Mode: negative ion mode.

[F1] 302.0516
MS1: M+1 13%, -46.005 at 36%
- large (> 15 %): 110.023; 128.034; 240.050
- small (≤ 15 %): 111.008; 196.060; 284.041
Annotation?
The ion is C11H12NO9-. Class: Carboxylic acids and derivatives. It comes off at 2.1 min. Energy setting: 30.
Assigned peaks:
110.023 C5H4NO2-
111.008 C5H3O3-
128.034 C5H6NO3-
196.060 C9H10NO4-
240.050 C10H10NO6- (CH2O3 lost)

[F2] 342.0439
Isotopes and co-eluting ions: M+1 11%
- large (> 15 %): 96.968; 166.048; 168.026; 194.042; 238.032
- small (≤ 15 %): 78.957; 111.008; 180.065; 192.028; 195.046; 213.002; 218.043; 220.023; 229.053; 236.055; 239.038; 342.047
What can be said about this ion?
C11H13NNaO10-; most likely C11H15NO10 as [M+Na-2H]-. No structure assigned. Class: Carboxylic acids and derivatives. This ion alone may not settle the call. It comes off at 2.1 min. Energy setting: 30.
Assigned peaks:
111.008 C5H3O3-
166.048 C6H9NNaO3-
168.026 C5H7NNaO4-
180.065 C9H10NO3-
194.042 C7H9NNaO4-
213.002 C8H5O7-
220.023 C10H6NO5-
238.032 C8H9NNaO6-

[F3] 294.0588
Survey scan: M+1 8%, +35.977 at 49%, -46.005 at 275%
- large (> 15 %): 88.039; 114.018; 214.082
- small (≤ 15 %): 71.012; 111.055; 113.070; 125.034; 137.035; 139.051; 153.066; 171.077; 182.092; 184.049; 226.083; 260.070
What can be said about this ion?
The ion is C9H16N3O4S2-. Class: Carboxylic acids and derivatives. It comes off at 2.2 min. Energy setting: 30.
Assigned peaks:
88.039 C3H6NO2-
111.055 C5H7N2O-
114.018 C4H4NO3-
125.034 C5H5N2O2-
139.051 C6H7N2O2-
153.066 C7H9N2O2-
182.092 C8H12N3O2-
214.082 C8H12N3O4- (CH4S2 lost)
260.070 C9H14N3O4S- (H2S lost)

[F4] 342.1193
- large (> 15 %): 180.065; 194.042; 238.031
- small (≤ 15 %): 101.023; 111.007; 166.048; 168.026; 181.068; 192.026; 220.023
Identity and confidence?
C15H20NO8-; most likely C15H21NO8 as [M-H]-. No structure assigned. It comes off at 2.2 min. Energy setting: 30.
Assigned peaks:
101.023 C4H5O3-
111.007 C5H3O3-
180.065 C9H10NO3-
Structure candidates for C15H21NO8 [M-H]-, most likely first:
beta-Glucopyranosyl-O-tyrosine, NC(Cc1ccc(OC2OC(CO)C(O)C(O)C2O)cc1)C(=O)O, p=0.13
NC(Cc1ccc(O)cc1)C(=O)OC1OC(CO)C(O)C(O)C1O (in silico), p=0.04
NC(Cc1ccc(O)cc1)C(=O)OC(C=O)C(O)C(O)C(O)CO, p=0.03
other, p=0.80

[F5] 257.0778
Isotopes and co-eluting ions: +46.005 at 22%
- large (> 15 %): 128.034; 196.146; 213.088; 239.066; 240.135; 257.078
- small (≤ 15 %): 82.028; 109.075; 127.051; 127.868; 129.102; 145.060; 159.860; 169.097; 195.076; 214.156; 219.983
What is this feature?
The ion is C10H13N2O6-. Class: Carboxylic acids and derivatives. It comes off at 2.3 min. Energy setting: 30.
Assigned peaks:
127.051 C5H7N2O2-
128.034 C5H6NO3-
169.097 C8H13N2O2- (C2O4 lost)
195.076 C9H11N2O3- (CH2O3 lost)
239.066 C10H11N2O5- (H2O lost)
257.078 C10H13N2O6- precursor

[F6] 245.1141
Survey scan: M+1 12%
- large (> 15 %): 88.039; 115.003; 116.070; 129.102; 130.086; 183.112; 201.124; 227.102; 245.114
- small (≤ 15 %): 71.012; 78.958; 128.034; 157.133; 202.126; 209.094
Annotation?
C10H17N2O5-; most likely C10H18N2O5 as [M-H]-. No structure assigned. Class: Carboxylic acids and derivatives. It comes off at 2.4 min. Energy setting: 30.
Assigned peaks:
88.039 C3H6NO2-
115.003 C4H3O4-
128.034 C5H6NO3-
129.102 C6H13N2O-
130.086 C6H12NO2-
157.133 C8H17N2O- (C2O4 lost)
183.112 C9H15N2O2- (CH2O3 lost)
227.102 C10H15N2O4- (H2O lost)
245.114 C10H17N2O5- precursor
Structure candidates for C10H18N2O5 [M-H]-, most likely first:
Ile-Asp, CCC(C)C(N)C(=O)NC(CC(=O)O)C(=O)O, p=0.25
Leu-Asp, CC(C)CC(N)C(=O)NC(CC(=O)O)C(=O)O, p=0.19
other, p=0.56

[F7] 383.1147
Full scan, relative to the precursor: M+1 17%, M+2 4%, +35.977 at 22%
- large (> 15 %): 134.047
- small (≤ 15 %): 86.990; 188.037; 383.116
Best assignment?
Neutral formula C14H20N6O5S ([M-H]-); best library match S-adenosylhomocysteine, SMILES Nc1ncnc2c1ncn2C1OC(CSCCC(N)C(=O)O)C(O)C1O. Compound class: 5-deoxyribonucleosides. It comes off at 2.4 min. Energy setting: 30.
Assigned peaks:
86.990 C3H3OS-
134.047 C5H4N5- deprotonated adenine
188.037 C7H10NO3S-
383.116 C14H19N6O5S- precursor

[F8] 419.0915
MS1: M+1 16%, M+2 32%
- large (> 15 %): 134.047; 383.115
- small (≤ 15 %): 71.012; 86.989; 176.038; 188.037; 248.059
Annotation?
C14H20N6O5S, seen as [M+Cl]-; assigned to S-adenosylhomocysteine, Nc1ncnc2c1ncn2C1OC(CSCCC(N)C(=O)O)C(O)C1O. Class: 5'-deoxyribonucleosides. It comes off at 2.4 min. Energy setting: 30.
Assigned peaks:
134.047 C5H4N5- deprotonated adenine
248.059 C10H10N5OS-
Structure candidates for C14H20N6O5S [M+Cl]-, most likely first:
S-adenosylhomocysteine, Nc1ncnc2c1ncn2C1OC(CSCCC(N)C(=O)O)C(O)C1O, p=0.97
other, p=0.03

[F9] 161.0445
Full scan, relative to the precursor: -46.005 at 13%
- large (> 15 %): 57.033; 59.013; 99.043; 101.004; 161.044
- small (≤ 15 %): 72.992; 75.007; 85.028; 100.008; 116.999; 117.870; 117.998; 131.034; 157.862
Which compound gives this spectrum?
The ion is C6H9O5-. It comes off at 2.6 min. Energy setting: 30.
Assigned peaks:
57.033 C3H5O-
59.013 C2H3O2-
72.992 C2HO3- (C4H8O2 lost)
99.043 C5H7O2- (CH2O3 lost)
161.044 C6H9O5- precursor

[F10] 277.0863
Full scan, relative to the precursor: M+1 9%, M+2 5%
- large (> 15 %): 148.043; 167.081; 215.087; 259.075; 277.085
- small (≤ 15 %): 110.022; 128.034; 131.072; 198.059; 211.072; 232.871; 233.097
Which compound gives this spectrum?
Formula C10H18N2O5S, ion [M-H]-. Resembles gamma-Glutamylmethionine (C(CSC)C(NC(=O)CCC(N)C(=O)O)C(=O)O) but not peak for peak; possibly an isomer. (Carboxylic acids and derivatives). It comes off at 2.7 min. Energy setting: 30.
Assigned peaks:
128.034 C5H6NO3-
148.043 C5H10NO2S-
167.081 C8H11N2O2-
259.075 C10H15N2O4S- (H2O lost)
277.085 C10H17N2O5S- precursor

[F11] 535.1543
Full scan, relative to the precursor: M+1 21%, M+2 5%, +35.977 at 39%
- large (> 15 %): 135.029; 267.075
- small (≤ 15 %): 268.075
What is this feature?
The ion is C20H23N8O10-. Class: Purine nucleosides. It comes off at 3.0 min. Energy setting: 30.
Assigned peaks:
267.075 C15H11N2O3-

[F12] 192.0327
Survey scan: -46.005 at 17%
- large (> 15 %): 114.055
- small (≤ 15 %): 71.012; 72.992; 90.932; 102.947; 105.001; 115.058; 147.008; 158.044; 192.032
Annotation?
The ion is C6H10NO4S-. Class: Carboxylic acids and derivatives. It comes off at 3.0 min. Energy setting: 30.
Assigned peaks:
114.055 C5H8NO2- (CH2O2S lost)
158.044 C6H8NO4- (H2S lost)
192.032 C6H10NO4S- precursor

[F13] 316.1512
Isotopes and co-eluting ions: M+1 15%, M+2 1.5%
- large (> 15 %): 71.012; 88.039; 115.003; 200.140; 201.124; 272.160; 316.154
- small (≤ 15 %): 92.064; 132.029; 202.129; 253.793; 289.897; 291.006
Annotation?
The ion is C13H22N3O6-. It comes off at 3.4 min. Energy setting: 30.
Assigned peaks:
88.039 C3H6NO2-
115.003 C4H3O4-
132.029 C4H6NO4-
272.160 C12H22N3O4- (CO2 lost)

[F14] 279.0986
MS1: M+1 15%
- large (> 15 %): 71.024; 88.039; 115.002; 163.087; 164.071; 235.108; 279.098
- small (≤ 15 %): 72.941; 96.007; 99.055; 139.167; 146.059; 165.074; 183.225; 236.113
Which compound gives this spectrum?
The ion is C13H15N2O5-. Class: Carboxylic acids and derivatives. It comes off at 3.6 min. Energy setting: 30.
Assigned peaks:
88.039 C3H6NO2-
115.002 C4H3O4-
146.059 C9H8NO-
163.087 C9H11N2O-
164.071 C9H10NO2-
235.108 C12H15N2O3- (CO2 lost)
279.098 C13H15N2O5- precursor

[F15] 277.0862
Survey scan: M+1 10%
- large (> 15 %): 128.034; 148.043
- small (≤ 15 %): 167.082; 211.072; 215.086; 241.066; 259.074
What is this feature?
[M-H]- of gamma-Glutamylmethionine (C10H18N2O5S); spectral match. CSCCC(NC(=O)CCC(N)C(=O)O)C(=O)O. (Carboxylic acids and derivatives). It comes off at 3.7 min. Energy setting: 30.
Assigned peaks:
128.034 C5H6NO3- (piece *C(=O)CCC(N)C(=O)O)
148.043 C5H10NO2S- (piece *NC(CCSC)C(=O)O)
167.082 C8H11N2O2-
259.074 C10H15N2O4S- (H2O lost)

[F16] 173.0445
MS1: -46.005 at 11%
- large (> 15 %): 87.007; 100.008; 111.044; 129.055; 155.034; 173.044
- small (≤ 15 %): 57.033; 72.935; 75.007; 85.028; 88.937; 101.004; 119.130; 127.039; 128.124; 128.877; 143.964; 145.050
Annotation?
The ion is C7H9O5-. It comes off at 4.1 min. Energy setting: 30.
Assigned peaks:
75.007 C2H3O3- (C5H6O2 lost)
85.028 C4H5O2- (C3H4O3 lost)
87.007 C3H3O3- (C4H6O2 lost)
111.044 C6H7O2- (CH2O3 lost)
127.039 C6H7O3- (CH2O2 lost)
129.055 C6H9O3- (CO2 lost)
145.050 C6H9O4- (CO lost)
155.034 C7H7O4- (H2O lost)
173.044 C7H9O5- precursor

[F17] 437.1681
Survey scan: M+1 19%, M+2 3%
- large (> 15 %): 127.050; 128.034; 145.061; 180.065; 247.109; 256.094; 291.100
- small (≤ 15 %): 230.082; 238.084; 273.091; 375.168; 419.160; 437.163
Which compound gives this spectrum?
The ion is C19H25N4O8-. It comes off at 4.2 min. Energy setting: 30.
Assigned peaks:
127.050 C5H7N2O2-
128.034 C5H6NO3-
145.061 C5H9N2O3-
180.065 C9H10NO3-
247.109 C16H13N3-•
291.100 C17H13N3O2-•
437.163 C19H25N4O8- precursor

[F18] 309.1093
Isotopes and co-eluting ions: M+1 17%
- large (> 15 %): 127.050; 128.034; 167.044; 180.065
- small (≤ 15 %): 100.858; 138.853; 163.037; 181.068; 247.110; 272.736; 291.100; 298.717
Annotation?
Level 2: Glutamyltyrosine | C14H18N2O6 | [M-H]- | c1(CC(N=C(O)CCC(N)C(=O)O)C(=O)O)ccc(O)cc1. Belongs to Carboxylic acids and derivatives. It comes off at 4.2 min. Energy setting: 30.
Assigned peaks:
127.050 C5H7N2O2-
128.034 C5H6NO3-
167.044 C7H7N2O3-
180.065 C9H10NO3-

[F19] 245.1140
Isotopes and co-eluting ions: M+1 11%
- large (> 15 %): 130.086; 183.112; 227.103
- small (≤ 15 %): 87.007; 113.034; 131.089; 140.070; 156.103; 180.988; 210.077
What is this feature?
C10H17N2O5-; most likely C10H18N2O5 as [M-H]-. No structure assigned. Class: Carboxylic acids and derivatives. It comes off at 4.2 min. Energy setting: 30.
Assigned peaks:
87.007 C3H3O3-
113.034 C4H5N2O2-
130.086 C6H12NO2-
140.070 C7H10NO2-
183.112 C9H15N2O2- (CH2O3 lost)
227.103 C10H15N2O4- (H2O lost)
Structure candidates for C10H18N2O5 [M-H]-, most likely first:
aspartylleucine, CC(C)CC(NC(=O)C(N)CC(=O)O)C(=O)O, p=0.16
Asp-Ile, CCC(C)C(NC(=O)C(N)CC(=O)O)C(=O)O, p=0.14
other, p=0.70

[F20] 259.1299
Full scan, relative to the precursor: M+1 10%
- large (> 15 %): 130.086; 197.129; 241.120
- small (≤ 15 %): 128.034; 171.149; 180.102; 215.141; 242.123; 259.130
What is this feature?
C11H19N2O5-; most likely C11H20N2O5 as [M-H]-. No structure assigned. Class: Carboxylic acids and derivatives. It comes off at 4.5 min. Energy setting: 30.
Assigned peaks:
128.034 C5H6NO3-
130.086 C6H12NO2-
171.149 C9H19N2O- (C2O4 lost)
197.129 C10H17N2O2- (CH2O3 lost)
259.130 C11H19N2O5- precursor
Structure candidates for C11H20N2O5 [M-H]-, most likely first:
Glu-Leu, CC(C)CC(NC(=O)C(N)CCC(=O)O)C(=O)O, p=0.22
glutamylisoleucine, CCC(C)C(NC(=O)C(N)CCC(=O)O)C(=O)O, p=0.11
other, p=0.67

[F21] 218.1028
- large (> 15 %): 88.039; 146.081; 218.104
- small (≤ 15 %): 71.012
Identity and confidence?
C9H17NO5, seen as [M-H]-; assigned to pantothenic acid, CC(C)(CO)C(O)C(=O)NCCC(=O)O. Class: Organooxygen compounds. It comes off at 4.5 min. Energy setting: 30.
Assigned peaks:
88.039 C3H6NO2-
146.081 C6H12NO3- (piece *NC(=O)C(O)C(C)(C)CO)
218.104 C9H16NO5- precursor
Structure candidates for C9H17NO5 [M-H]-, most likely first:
pantothenic acid, CC(C)(CO)C(O)C(=O)NCCC(=O)O, p=0.97
other, p=0.03

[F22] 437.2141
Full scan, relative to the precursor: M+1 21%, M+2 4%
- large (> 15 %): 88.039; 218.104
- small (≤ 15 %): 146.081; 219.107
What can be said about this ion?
The ion is C18H33N2O10-. Class: Organooxygen compounds. It comes off at 4.5 min. Energy setting: 30.
Assigned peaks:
88.039 C3H6NO2-
146.081 C6H12NO3-
218.104 C12H14N2O2-•

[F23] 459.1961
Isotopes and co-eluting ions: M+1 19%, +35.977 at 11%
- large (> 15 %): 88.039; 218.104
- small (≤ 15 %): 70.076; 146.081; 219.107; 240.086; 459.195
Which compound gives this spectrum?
The ion is C18H32N2NaO10-. This ion alone may not settle the call. It comes off at 4.5 min. Energy setting: 30.
Assigned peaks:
88.039 C3H6NO2-
146.081 C6H12NO3-
218.104 C12H14N2O2-•
240.086 C11H14NO5-
459.195 C18H32N2NaO10- precursor

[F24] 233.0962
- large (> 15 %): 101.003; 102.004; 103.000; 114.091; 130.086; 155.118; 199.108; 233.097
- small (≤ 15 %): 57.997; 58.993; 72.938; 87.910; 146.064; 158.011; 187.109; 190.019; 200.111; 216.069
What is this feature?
C9H17N2O3S-; most likely C9H18N2O3S as [M-H]-. No structure assigned. Class: Carboxylic acids and derivatives. It comes off at 4.7 min. Energy setting: 30.
Assigned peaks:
114.091 C6H12NO-
130.086 C6H12NO2-
146.064 C6H12NOS- (C3H5NO2 lost)
155.118 C8H15N2O- (CH2O2S lost)
199.108 C9H15N2O3- (H2S lost)
216.069 C9H14NO3S- (NH3 lost)
233.097 C9H17N2O3S- precursor
Structure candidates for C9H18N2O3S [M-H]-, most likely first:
Cysteinyl-Isoleucine, CCC(C)C(NC(=O)C(N)CS)C(=O)O, p=0.06
Cys-Leu, CC(C)CC(NC(=O)C(N)CS)C(=O)O, p=0.04
other, p=0.90

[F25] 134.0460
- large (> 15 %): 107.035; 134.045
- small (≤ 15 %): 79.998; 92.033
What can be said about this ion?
The ion is C4H8NO4-. It comes off at 4.8 min. Energy setting: 30.
Assigned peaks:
107.035 C3H7O4- (HCN lost)
134.045 C4H8NO4- precursor
Structure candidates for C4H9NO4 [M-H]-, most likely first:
N-(2,2,2-trihydroxyethyl)acetamide, CC(=O)NCC(O)(O)O, p=0.06
1,3-dihydroxypropan-2-yl carbamate, NC(=O)OC(CO)CO, p=0.04
other, p=0.90

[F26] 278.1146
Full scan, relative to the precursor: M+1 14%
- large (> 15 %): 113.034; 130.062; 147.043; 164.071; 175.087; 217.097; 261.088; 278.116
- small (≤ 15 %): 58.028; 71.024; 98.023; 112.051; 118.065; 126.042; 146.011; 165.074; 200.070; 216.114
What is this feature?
The ion is C13H16N3O4-. Class: Carboxylic acids and derivatives. It comes off at 4.9 min. Energy setting: 30.
Assigned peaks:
71.024 C2H3N2O-
112.051 C4H6N3O-
113.034 C4H5N2O2-
118.065 C8H8N-
130.062 C4H8N3O2-
147.043 C9H7O2-
164.071 C9H10NO2-
175.087 C10H11N2O-
200.070 C12H10NO2- (CH6N2O2 lost)
217.097 C12H13N2O2- (CH3NO2 lost)
278.116 C13H16N3O4- precursor

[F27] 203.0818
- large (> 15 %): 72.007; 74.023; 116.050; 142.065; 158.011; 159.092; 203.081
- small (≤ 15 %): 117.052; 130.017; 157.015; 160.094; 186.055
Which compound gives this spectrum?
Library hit: Tryptophan; C11H12N2O2; [M-H]-; c12ccccc1c(CC(N)C(=O)O)c[nH]2. Compound class: Organoheterocyclic compounds > Indoles and derivatives. It comes off at 5.0 min. Energy setting: 30.
Assigned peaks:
74.023 C2H4NO2- glycinate
116.050 C8H6N- (piece *c1c[nH]c2ccccc12)
142.065 C10H8N- (CH3NO2 lost)
159.092 C10H11N2- (CO2 lost)
186.055 C11H8NO2- (NH3 lost)
203.081 C11H11N2O2- precursor

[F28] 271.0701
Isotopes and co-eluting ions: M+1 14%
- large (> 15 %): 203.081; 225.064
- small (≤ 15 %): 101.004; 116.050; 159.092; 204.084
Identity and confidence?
The ion is C12H12N2NaO4-. Class: Indoles and derivatives. This ion alone may not settle the call. It comes off at 5.0 min. Energy setting: 30.
Assigned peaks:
116.050 C8H6N-
203.081 C11H11N2O2- (CHNaO2 lost)

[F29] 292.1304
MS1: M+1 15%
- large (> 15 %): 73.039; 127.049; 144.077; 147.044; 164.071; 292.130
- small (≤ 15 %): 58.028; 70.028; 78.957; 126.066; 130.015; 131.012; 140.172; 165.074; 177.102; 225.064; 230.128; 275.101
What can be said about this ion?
The ion is C14H18N3O4-. Class: Carboxylic acids and derivatives. It comes off at 5.0 min. Energy setting: 30.
Assigned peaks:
126.066 C5H8N3O-
127.049 C5H7N2O2-
144.077 C5H10N3O2-
147.044 C9H7O2-
164.071 C9H10NO2-
177.102 C10H13N2O-
225.064 C13H9N2O2- (CH9NO2 lost)
230.128 C13H16N3O- (CH2O3 lost)
292.130 C14H18N3O4- precursor

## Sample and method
Species: Homo sapiens
MS platform: Agilent 6545 QTOF
Run details: strain: MDA-MB-231; material: breast cancer cells; genotype: KDM2B knockdown (shKDM2B); extract: 80% methanol; chromatography: Reversed phase; Agilent InfityLab Poroshell 120 SB-C18 (100 x 2.1mm, 2.7um)
Project: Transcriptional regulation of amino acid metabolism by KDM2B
